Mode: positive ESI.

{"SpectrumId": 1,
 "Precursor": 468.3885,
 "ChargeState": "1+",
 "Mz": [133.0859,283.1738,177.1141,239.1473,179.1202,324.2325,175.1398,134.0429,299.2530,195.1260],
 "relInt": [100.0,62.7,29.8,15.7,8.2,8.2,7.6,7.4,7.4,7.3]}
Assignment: Composition C24H54NO7+; not identified further. Class: Organooxygen compounds. Eluted at 547 s.
Assigned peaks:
  239.1473 C10H23O6+
  283.1738 C12H27O7+

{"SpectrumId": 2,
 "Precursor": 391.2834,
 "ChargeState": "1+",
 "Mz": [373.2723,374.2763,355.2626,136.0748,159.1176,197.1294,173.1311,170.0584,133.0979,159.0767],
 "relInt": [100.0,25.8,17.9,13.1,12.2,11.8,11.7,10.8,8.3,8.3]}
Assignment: Composition C24H39O4+; not identified further. Class: Steroids and steroid derivatives. Eluted at 462 s.
Assigned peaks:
  173.1311 C13H17+
  355.2626 C24H35O2+ loss of 2 H2O
  373.2723 C24H37O3+ loss of H2O

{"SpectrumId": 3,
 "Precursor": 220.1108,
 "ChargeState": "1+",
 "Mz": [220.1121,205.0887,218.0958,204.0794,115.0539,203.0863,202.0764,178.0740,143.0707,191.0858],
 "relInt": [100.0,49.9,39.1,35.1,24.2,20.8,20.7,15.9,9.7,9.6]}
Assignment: Likely formula C16H13N ([M+H]+, ion C16H14N+). Eluted at 499 s.
Assigned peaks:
  115.0539 C9H7+
  191.0858 C15H11+ loss of CH3N
  202.0764 C16H10+•
  204.0794 C15H10N+ loss of CH4
  205.0887 C15H11N+•
  220.1121 C16H14N+ precursor

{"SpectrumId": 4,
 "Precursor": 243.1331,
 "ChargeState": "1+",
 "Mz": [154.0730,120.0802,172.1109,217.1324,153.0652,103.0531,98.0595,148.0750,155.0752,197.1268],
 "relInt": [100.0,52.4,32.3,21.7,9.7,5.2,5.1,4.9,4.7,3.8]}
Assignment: Likely formula C11H18N2O4 ([M+H]+, ion C11H19N2O4+). Eluted at 301 s.
Ranked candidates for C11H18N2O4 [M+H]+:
  CC(C)CC1NC(=O)C(CCC(=O)O)NC1=O (0.13)
  CC(CC1NC(=O)C(C(C)C)NC1=O)C(=O)O (in silico) (0.05)
  Pyroglutamylleucine, CC(C)CC(NC(=O)C1CCC(=O)N1)C(=O)O (0.04)
  other (0.78)
Assigned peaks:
  98.0595 C5H8NO+
  103.0531 C8H7+
  120.0802 C8H10N+
  148.0750 C9H10NO+ loss of C2H9NO3
  153.0652 C7H9N2O2+ loss of C4H10O2
  154.0730 C7H10N2O2+•

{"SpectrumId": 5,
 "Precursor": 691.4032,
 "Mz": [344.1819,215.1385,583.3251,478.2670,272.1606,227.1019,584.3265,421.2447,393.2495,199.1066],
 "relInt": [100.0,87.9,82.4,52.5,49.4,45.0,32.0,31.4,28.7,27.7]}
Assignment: Unassigned. Eluted at 327 s.

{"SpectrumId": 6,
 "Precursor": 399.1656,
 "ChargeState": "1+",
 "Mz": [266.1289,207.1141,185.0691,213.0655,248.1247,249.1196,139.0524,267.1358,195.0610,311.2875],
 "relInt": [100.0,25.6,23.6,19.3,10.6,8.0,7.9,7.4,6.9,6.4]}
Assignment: Likely formula C20H22N4O5 ([M+H]+, ion C20H23N4O5+). Class: Carboxylic acids and derivatives. Eluted at 492 s.
Ranked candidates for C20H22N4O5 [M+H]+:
  CC(C)C(NC(=O)c1cc2c(cn1)[nH]c1ccccc12)C(=O)NC(CO)C(=O)O (in silico) (0.22)
  other (0.78)
Assigned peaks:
  213.0655 C12H9N2O2+
  248.1247 C12H16N4O2+•
  249.1196 C8H17N4O5+

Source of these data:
Species: Cutibacterium acnes
Acquired on: maXis
Preparation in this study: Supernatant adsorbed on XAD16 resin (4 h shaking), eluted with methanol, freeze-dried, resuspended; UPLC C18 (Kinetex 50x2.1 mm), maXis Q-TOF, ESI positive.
Run details: treatment: monoculture; strain: KPA171202; method: C18 reversed phase, ESI positive, maXis Q-TOF; setting: anaerobic culture; medium: BHI liquid medium; material: culture supernatant XAD16 extract
Dataset: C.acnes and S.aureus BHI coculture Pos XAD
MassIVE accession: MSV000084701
